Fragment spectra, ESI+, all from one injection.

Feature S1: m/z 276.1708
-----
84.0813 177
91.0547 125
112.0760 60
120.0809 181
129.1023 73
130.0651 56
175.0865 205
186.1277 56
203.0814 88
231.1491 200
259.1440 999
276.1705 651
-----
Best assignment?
Composition C15H22N3O2+; not identified further. Class: Carboxylic acids and derivatives. (p = 1.00). RT 78 s.
Fragment ions: 84.0813: C5H10N+ | 91.0547: C7H7+ | 112.0760: C6H10NO+ | 120.0809: C8H10N+ | 129.1023: C6H13N2O+ | 130.0651: C9H8N+ | 175.0865: C10H11N2O+ | 186.1277: C13H16N+ (C2H6N2O2 lost) | 203.0814: C11H11N2O2+ (C4H11N lost) | 231.1491: C14H19N2O+ (CH3NO lost) | 259.1440: C15H19N2O2+ (NH3 lost) | 276.1705: C15H22N3O2+ (precursor)
Chance of each structure for C15H21N3O2 [M+H]+: 3-(4-aminobutyl)-6-benzylpiperazine-2,5-dione, NCCCCC1NC(=O)C(Cc2ccccc2)NC1=O (0.41) | none of these (0.59)

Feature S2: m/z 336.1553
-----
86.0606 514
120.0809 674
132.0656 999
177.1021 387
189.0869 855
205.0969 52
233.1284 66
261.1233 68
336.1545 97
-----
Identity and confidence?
C16H22N3O5+; most likely C16H21N3O5 as [M+H]+. No structure assigned. (p = 1.00). RT 78 s.
Fragment ions: 86.0606: C4H8NO+ | 120.0809: C8H10N+ | 132.0656: C5H10NO3+ | 177.1021: C10H13N2O+ | 189.0869: C7H13N2O4+ | 205.0969: C11H13N2O2+ | 233.1284: C13H17N2O2+ | 261.1233: C14H17N2O3+ (C2H5NO2 lost) | 336.1545: C16H22N3O5+ (precursor)
Chance of each structure for C16H21N3O5 [M+H]+: NC(Cc1ccccc1)C(=O)NCC(=O)N1CC(O)CC1C(=O)O (in silico) (0.21) | none of these (0.79)

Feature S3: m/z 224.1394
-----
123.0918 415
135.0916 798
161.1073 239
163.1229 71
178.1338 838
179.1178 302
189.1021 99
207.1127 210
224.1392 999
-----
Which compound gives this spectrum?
C11H18N3O2+; most likely C11H17N3O2 as [M+H]+. No structure assigned. (p = 0.93). RT 78 s.
Fragment ions: 123.0918: C7H11N2+ | 135.0916: C8H11N2+ (C3H7NO2 lost) | 161.1073: C10H13N2+ (CH5NO2 lost) | 163.1229: C10H15N2+ (CH3NO2 lost) | 178.1338: C10H16N3+ (CH2O2 lost) | 179.1178: C10H15N2O+ (CH3NO lost) | 189.1021: C11H13N2O+ (H2O + NH3 lost) | 207.1127: C11H15N2O2+ (NH3 lost) | 224.1392: C11H18N3O2+ (precursor)

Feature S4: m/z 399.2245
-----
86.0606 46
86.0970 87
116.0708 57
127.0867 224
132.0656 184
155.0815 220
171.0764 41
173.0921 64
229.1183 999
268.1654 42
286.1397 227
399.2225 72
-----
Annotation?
C18H31N4O6+; most likely C18H30N4O6 as [M+H]+. No structure assigned. Class: Polypeptides. (p = 0.98). RT 78 s.
Fragment ions: 86.0606: C4H8NO+ | 86.0970: C5H12N+ | 116.0708: C5H10NO2+ | 127.0867: C6H11N2O+ | 132.0656: C5H10NO3+ | 155.0815: C7H11N2O2+ | 171.0764: C7H11N2O3+ | 173.0921: C7H13N2O3+ | 229.1183: C10H17N2O4+ | 268.1654: C13H22N3O3+ | 286.1397: C12H20N3O5+ | 399.2225: C18H31N4O6+ (precursor)

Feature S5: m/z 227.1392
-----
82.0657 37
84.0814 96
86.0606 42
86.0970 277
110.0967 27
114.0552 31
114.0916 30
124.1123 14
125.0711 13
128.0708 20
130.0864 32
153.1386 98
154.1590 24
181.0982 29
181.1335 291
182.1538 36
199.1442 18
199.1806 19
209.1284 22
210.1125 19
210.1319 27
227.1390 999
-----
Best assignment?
C11H19N2O3+; most likely C11H18N2O3 as [M+H]+. No structure assigned. (p = 0.92). RT 78 s.
Fragment ions: 82.0657: C5H8N+ | 84.0814: C5H10N+ | 86.0606: C4H8NO+ | 86.0970: C5H12N+ | 110.0967: C7H12N+ | 114.0552: C5H8NO2+ | 114.0916: C6H12NO+ | 124.1123: C8H14N+ | 125.0711: C6H9N2O+ | 128.0708: C6H10NO2+ (C5H9NO lost) | 130.0864: C6H12NO2+ (C5H7NO lost) | 153.1386: C9H17N2+ (C2H2O3 lost) | 181.0982: C9H13N2O2+ (C2H6O lost) | 181.1335: C10H17N2O+ (CH2O2 lost) | 199.1442: C10H19N2O2+ (CO lost) | 209.1284: C11H17N2O2+ (H2O lost) | 210.1125: C11H16NO3+ (NH3 lost) | 227.1390: C11H19N2O3+ (precursor)
Chance of each structure for C11H18N2O3 [M+H]+: CC(C)CC1NC(=O)C2C(O)CCN2C1=O (0.27) | cyclo(L-Leu-L-4-Hyp), CC(C)CC1NC(=O)C2CC(O)CN2C1=O (0.12) | cyclo(2-Hydroxy-Pro-Leu), CC(C)CC1NC(=O)C2(O)CCCN2C1=O (0.09) | CCC(C)C1NC(=O)C2C(O)CCN2C1=O (0.06) | CC(C)CC1N=C(O)C2CCC(O)N2C1=O (0.06) | none of these (0.40)

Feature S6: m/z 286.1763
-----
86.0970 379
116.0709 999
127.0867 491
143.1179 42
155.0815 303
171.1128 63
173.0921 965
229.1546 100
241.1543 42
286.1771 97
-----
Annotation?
C13H24N3O4+; most likely C13H23N3O4 as [M+H]+. No structure assigned. (p = 1.00). RT 80 s.
Fragment ions: 86.0970: C5H12N+ | 116.0709: C5H10NO2+ | 127.0867: C6H11N2O+ | 143.1179: C7H15N2O+ | 155.0815: C7H11N2O2+ | 171.1128: C8H15N2O2+ | 173.0921: C7H13N2O3+ | 229.1546: C11H21N2O3+ (C2H3NO lost) | 241.1543: C12H21N2O3+ (CH3NO lost) | 286.1771: C13H24N3O4+ (precursor)
Chance of each structure for C13H23N3O4 [M+H]+: CC(C)CC(N)C(=O)NCC(=O)N1CCCC1C(=O)O (0.21) | Gly-Leu-Pro, CC(C)CC(NC(=O)CN)C(=O)N1CCCC1C(=O)O (0.12) | Ile-Gly-Pro, CCC(C)C(N)C(=O)NCC(=O)N1CCCC1C(=O)O (0.05) | none of these (0.62)

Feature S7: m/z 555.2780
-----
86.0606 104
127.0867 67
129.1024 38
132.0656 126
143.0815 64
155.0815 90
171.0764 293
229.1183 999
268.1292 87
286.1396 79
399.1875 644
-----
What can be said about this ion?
C24H39N6O9+; most likely C24H38N6O9 as [M+H]+. No structure assigned. (p = 0.98). RT 80 s.
Fragment ions: 86.0606: C4H8NO+ | 127.0867: C6H11N2O+ | 132.0656: C5H10NO3+ | 143.0815: C6H11N2O2+ | 155.0815: C7H11N2O2+ | 171.0764: C7H11N2O3+ | 229.1183: C10H17N2O4+ | 268.1292: C12H18N3O4+ | 286.1396: C12H20N3O5+ | 399.1875: C17H27N4O7+
Chance of each structure for C24H38N6O9 [M+H]+: CC(C)C(NC(=O)CN)C(=O)N1CC(O)CC1C(=O)NCC(=O)N1CCCC1C(=O)N1CC(O)CC1C(=O)O (in silico) (0.13) | none of these (0.87)

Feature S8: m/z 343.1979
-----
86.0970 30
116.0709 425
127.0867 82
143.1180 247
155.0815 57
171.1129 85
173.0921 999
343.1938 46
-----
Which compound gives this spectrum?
C15H27N4O5+; most likely C15H26N4O5 as [M+H]+. No structure assigned. (p = 1.00). RT 80 s.
Fragment ions: 116.0709: C5H10NO2+ | 127.0867: C6H11N2O+ | 143.1180: C7H15N2O+ | 155.0815: C7H11N2O2+ | 171.1129: C8H15N2O2+ | 173.0921: C7H13N2O3+ | 343.1938: C15H27N4O5+ (precursor)

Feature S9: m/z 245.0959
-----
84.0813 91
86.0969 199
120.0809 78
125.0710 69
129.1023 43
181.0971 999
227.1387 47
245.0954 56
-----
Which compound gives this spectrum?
C10H17N2O3S+; most likely C10H16N2O3S as [M+H]+. No structure assigned. (p = 0.96). RT 80 s.
Fragment ions: 84.0813: C5H10N+ | 86.0969: C5H12N+ | 120.0809: C8H10N+ | 125.0710: C6H9N2O+ | 129.1023: C6H13N2O+ | 181.0971: C9H13N2O2+ (CH4OS lost) | 245.0954: C10H17N2O3S+ (precursor)
Chance of each structure for C10H16N2O3S [M+H]+: Cyclo(L-Pro-OMet), C[S+]([O-])CCC1NC(=O)C2CCCN2C1=O (0.50) | none of these (0.50)

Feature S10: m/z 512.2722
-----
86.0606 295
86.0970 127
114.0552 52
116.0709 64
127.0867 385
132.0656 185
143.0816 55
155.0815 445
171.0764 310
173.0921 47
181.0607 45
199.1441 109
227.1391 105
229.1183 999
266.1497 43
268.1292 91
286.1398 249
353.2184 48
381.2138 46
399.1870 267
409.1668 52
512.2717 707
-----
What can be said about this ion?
C23H38N5O8+; most likely C23H37N5O8 as [M+H]+. No structure assigned. (p = 0.99). RT 81 s.
Fragment ions: 86.0606: C4H8NO+ | 86.0970: C5H12N+ | 114.0552: C5H8NO2+ | 116.0709: C5H10NO2+ | 127.0867: C6H11N2O+ | 132.0656: C5H10NO3+ | 143.0816: C6H11N2O2+ | 155.0815: C7H11N2O2+ | 171.0764: C7H11N2O3+ | 173.0921: C7H13N2O3+ | 181.0607: C8H9N2O3+ | 199.1441: C10H19N2O2+ | 227.1391: C11H19N2O3+ | 229.1183: C10H17N2O4+ | 266.1497: C13H20N3O3+ | 268.1292: C12H18N3O4+ | 286.1398: C12H20N3O5+ | 381.2138: C18H29N4O5+ | 399.1870: C17H27N4O7+ | 512.2717: C23H38N5O8+ (precursor)

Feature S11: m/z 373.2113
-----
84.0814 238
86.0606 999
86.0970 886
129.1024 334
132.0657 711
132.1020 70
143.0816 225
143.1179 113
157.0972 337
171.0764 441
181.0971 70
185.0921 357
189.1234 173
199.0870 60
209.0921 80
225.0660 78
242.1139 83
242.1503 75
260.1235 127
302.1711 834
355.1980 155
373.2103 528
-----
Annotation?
C16H29N4O6+; most likely C16H28N4O6 as [M+H]+. No structure assigned. (p = 0.99). RT 82 s.
Fragment ions: 84.0814: C5H10N+ | 86.0606: C4H8NO+ | 86.0970: C5H12N+ | 129.1024: C6H13N2O+ | 132.0657: C5H10NO3+ | 132.1020: C6H14NO2+ | 143.0816: C6H11N2O2+ | 143.1179: C7H15N2O+ | 157.0972: C7H13N2O2+ | 171.0764: C7H11N2O3+ | 181.0971: C9H13N2O2+ | 185.0921: C8H13N2O3+ | 189.1234: C8H17N2O3+ | 199.0870: C12H11N2O+ | 209.0921: C10H13N2O3+ | 242.1139: C10H16N3O4+ | 242.1503: C11H20N3O3+ | 260.1235: C10H18N3O5+ | 302.1711: C13H24N3O5+ (C3H5NO lost) | 355.1980: C16H27N4O5+ (H2O lost) | 373.2103: C16H29N4O6+ (precursor)

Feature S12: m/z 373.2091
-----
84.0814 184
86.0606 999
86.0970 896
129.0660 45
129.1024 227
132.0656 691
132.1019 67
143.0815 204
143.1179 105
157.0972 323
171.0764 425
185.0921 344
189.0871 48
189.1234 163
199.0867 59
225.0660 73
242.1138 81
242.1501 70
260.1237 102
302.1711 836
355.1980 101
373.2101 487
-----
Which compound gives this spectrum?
C16H29N4O6+; most likely C16H28N4O6 as [M+H]+. No structure assigned. (p = 0.99). RT 83 s.
Fragment ions: 84.0814: C5H10N+ | 86.0606: C4H8NO+ | 86.0970: C5H12N+ | 129.0660: C5H9N2O2+ | 129.1024: C6H13N2O+ | 132.0656: C5H10NO3+ | 132.1019: C6H14NO2+ | 143.0815: C6H11N2O2+ | 143.1179: C7H15N2O+ | 157.0972: C7H13N2O2+ | 171.0764: C7H11N2O3+ | 185.0921: C8H13N2O3+ | 189.0871: C7H13N2O4+ | 189.1234: C8H17N2O3+ | 199.0867: C12H11N2O+ | 242.1138: C10H16N3O4+ | 242.1501: C11H20N3O3+ | 260.1237: C10H18N3O5+ | 302.1711: C13H24N3O5+ (C3H5NO lost) | 355.1980: C16H27N4O5+ (H2O lost) | 373.2101: C16H29N4O6+ (precursor)

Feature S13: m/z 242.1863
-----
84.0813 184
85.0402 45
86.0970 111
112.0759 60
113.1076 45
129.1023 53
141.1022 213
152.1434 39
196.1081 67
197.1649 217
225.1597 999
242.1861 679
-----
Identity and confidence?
C12H24N3O2+; most likely C12H23N3O2 as [M+H]+. No structure assigned. (p = 0.74). RT 84 s.
Fragment ions: 84.0813: C5H10N+ | 85.0402: C3H5N2O+ | 86.0970: C5H12N+ | 112.0759: C6H10NO+ | 113.1076: C6H13N2+ | 129.1023: C6H13N2O+ | 141.1022: C7H13N2O+ | 197.1649: C11H21N2O+ (CH3NO lost) | 225.1597: C12H21N2O2+ (NH3 lost) | 242.1861: C12H24N3O2+ (precursor)
Chance of each structure for C12H23N3O2 [M+H]+: 3-(4-aminobutyl)-6-(2-methylpropyl)piperazine-2,5-dione, CC(C)CC1NC(=O)C(CCCCN)NC1=O (0.23) | 3-(4-aminobutyl)-6-[(2S)-butan-2-yl]piperazine-2,5-dione, CCC(C)C1NC(=O)C(CCCCN)NC1=O (in silico) (0.10) | none of these (0.67)

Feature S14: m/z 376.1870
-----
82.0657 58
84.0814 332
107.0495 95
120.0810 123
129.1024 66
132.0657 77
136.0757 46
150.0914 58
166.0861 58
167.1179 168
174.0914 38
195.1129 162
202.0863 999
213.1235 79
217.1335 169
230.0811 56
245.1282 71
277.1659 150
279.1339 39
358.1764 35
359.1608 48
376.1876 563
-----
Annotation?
Ion formula probably C19H26N3O5+. (p = 0.81). RT 84 s.
Fragment ions: 82.0657: C5H8N+ | 84.0814: C5H10N+ | 107.0495: C7H7O+ | 120.0810: C8H10N+ | 129.1024: C6H13N2O+ | 132.0657: C5H10NO3+ | 136.0757: C8H10NO+ | 150.0914: C9H12NO+ | 166.0861: C9H12NO2+ | 167.1179: C9H15N2O+ | 195.1129: C10H15N2O2+ | 202.0863: C12H12NO2+ | 213.1235: C10H17N2O3+ | 217.1335: C13H17N2O+ | 230.0811: C13H12NO3+ | 245.1282: C14H17N2O2+ | 277.1659: C16H23NO3+• | 359.1608: C19H23N2O5+ (NH3 lost) | 376.1876: C19H26N3O5+ (precursor)

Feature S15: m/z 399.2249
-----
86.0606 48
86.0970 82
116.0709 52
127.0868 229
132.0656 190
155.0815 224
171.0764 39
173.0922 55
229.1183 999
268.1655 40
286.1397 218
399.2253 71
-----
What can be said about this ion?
C18H31N4O6+; most likely C18H30N4O6 as [M+H]+. No structure assigned. Class: Polypeptides. (p = 0.98). RT 84 s.
Fragment ions: 86.0606: C4H8NO+ | 86.0970: C5H12N+ | 116.0709: C5H10NO2+ | 127.0868: C6H11N2O+ | 132.0656: C5H10NO3+ | 155.0815: C7H11N2O2+ | 173.0922: C7H13N2O3+ | 229.1183: C10H17N2O4+ | 268.1655: C13H22N3O3+ | 286.1397: C12H20N3O5+ | 399.2253: C18H31N4O6+ (precursor)

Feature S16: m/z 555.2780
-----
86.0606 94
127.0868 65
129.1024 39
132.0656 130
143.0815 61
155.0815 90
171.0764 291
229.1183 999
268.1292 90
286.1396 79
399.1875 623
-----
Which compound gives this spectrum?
C24H39N6O9+; most likely C24H38N6O9 as [M+H]+. No structure assigned. (p = 0.98). RT 85 s.
Fragment ions: 86.0606: C4H8NO+ | 127.0868: C6H11N2O+ | 132.0656: C5H10NO3+ | 143.0815: C6H11N2O2+ | 155.0815: C7H11N2O2+ | 171.0764: C7H11N2O3+ | 229.1183: C10H17N2O4+ | 268.1292: C12H18N3O4+ | 286.1396: C12H20N3O5+ | 399.1875: C17H27N4O7+
Chance of each structure for C24H38N6O9 [M+H]+: CC(C)C(NC(=O)CN)C(=O)N1CC(O)CC1C(=O)NCC(=O)N1CCCC1C(=O)N1CC(O)CC1C(=O)O (in silico) (0.13) | none of these (0.87)

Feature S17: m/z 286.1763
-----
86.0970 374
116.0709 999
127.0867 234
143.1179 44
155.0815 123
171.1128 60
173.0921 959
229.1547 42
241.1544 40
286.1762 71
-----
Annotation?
C13H24N3O4+; most likely C13H23N3O4 as [M+H]+. No structure assigned. (p = 1.00). RT 85 s.
Fragment ions: 86.0970: C5H12N+ | 116.0709: C5H10NO2+ | 127.0867: C6H11N2O+ | 143.1179: C7H15N2O+ | 155.0815: C7H11N2O2+ | 171.1128: C8H15N2O2+ | 173.0921: C7H13N2O3+ | 229.1547: C11H21N2O3+ (C2H3NO lost) | 241.1544: C12H21N2O3+ (CH3NO lost) | 286.1762: C13H24N3O4+ (precursor)
Chance of each structure for C13H23N3O4 [M+H]+: CC(C)CC(N)C(=O)NCC(=O)N1CCCC1C(=O)O (0.21) | Gly-Leu-Pro, CC(C)CC(NC(=O)CN)C(=O)N1CCCC1C(=O)O (0.12) | Ile-Gly-Pro, CCC(C)C(N)C(=O)NCC(=O)N1CCCC1C(=O)O (0.05) | none of these (0.62)

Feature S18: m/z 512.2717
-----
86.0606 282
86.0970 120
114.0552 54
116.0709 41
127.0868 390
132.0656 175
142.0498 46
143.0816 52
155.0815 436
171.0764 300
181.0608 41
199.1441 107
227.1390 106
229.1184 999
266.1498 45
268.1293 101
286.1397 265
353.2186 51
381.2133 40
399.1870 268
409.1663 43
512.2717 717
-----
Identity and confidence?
C23H38N5O8+; most likely C23H37N5O8 as [M+H]+. No structure assigned. (p = 0.99). RT 86 s.
Fragment ions: 86.0606: C4H8NO+ | 86.0970: C5H12N+ | 114.0552: C5H8NO2+ | 116.0709: C5H10NO2+ | 127.0868: C6H11N2O+ | 132.0656: C5H10NO3+ | 142.0498: C6H8NO3+ | 143.0816: C6H11N2O2+ | 155.0815: C7H11N2O2+ | 171.0764: C7H11N2O3+ | 181.0608: C8H9N2O3+ | 199.1441: C10H19N2O2+ | 227.1390: C11H19N2O3+ | 229.1184: C10H17N2O4+ | 266.1498: C13H20N3O3+ | 268.1293: C12H18N3O4+ | 286.1397: C12H20N3O5+ | 399.1870: C17H27N4O7+ | 512.2717: C23H38N5O8+ (precursor)

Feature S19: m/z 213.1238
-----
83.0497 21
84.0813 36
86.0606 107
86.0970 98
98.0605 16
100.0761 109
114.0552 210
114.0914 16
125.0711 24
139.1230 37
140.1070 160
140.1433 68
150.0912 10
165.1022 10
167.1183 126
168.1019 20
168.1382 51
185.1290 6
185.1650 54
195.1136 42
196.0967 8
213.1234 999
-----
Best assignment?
Composition C10H17N2O3+; not identified further. (p = 1.00). RT 87 s.
Fragment ions: 83.0497: C5H7O+ | 84.0813: C5H10N+ | 86.0606: C4H8NO+ | 86.0970: C5H12N+ | 98.0605: C5H8NO+ | 100.0761: C5H10NO+ | 114.0552: C5H8NO2+ (C5H9NO lost) | 114.0914: C6H12NO+ (C4H5NO2 lost) | 125.0711: C6H9N2O+ (C4H8O2 lost) | 139.1230: C8H15N2+ (C2H2O3 lost) | 140.1070: C8H14NO+ (C2H3NO2 lost) | 150.0912: C9H12NO+ (CH5NO2 lost) | 165.1022: C9H13N2O+ (CH4O2 lost) | 167.1183: C9H15N2O+ (CH2O2 lost) | 168.1019: C9H14NO2+ (CH3NO lost) | 195.1136: C10H15N2O2+ (H2O lost) | 213.1234: C10H17N2O3+ (precursor)

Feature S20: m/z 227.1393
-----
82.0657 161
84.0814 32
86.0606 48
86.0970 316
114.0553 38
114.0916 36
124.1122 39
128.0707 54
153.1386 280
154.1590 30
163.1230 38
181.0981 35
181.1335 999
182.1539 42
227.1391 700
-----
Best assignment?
C11H19N2O3+; most likely C11H18N2O3 as [M+H]+. No structure assigned. Class: Carboxylic acids and derivatives. (p = 0.93). RT 87 s.
Fragment ions: 82.0657: C5H8N+ | 86.0606: C4H8NO+ | 86.0970: C5H12N+ | 128.0707: C6H10NO2+ (C5H9NO lost) | 153.1386: C9H17N2+ (C2H2O3 lost) | 181.1335: C10H17N2O+ (CH2O2 lost) | 227.1391: C11H19N2O3+ (precursor)
Chance of each structure for C11H18N2O3 [M+H]+: CC(C)CC1NC(=O)C2C(O)CCN2C1=O (0.27) | cyclo(L-Leu-L-4-Hyp), CC(C)CC1NC(=O)C2CC(O)CN2C1=O (0.12) | cyclo(2-Hydroxy-Pro-Leu), CC(C)CC1NC(=O)C2(O)CCCN2C1=O (0.09) | CCC(C)C1NC(=O)C2C(O)CCN2C1=O (0.06) | CC(C)CC1N=C(O)C2CCC(O)N2C1=O (0.06) | none of these (0.40)

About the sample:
Sample origin: Alteromonas
Acquired on: Q Exactive
Sample metadata: genotype: wild type; medium: iron-supplemented medium; extract: PPL SPE, not acidified
Title: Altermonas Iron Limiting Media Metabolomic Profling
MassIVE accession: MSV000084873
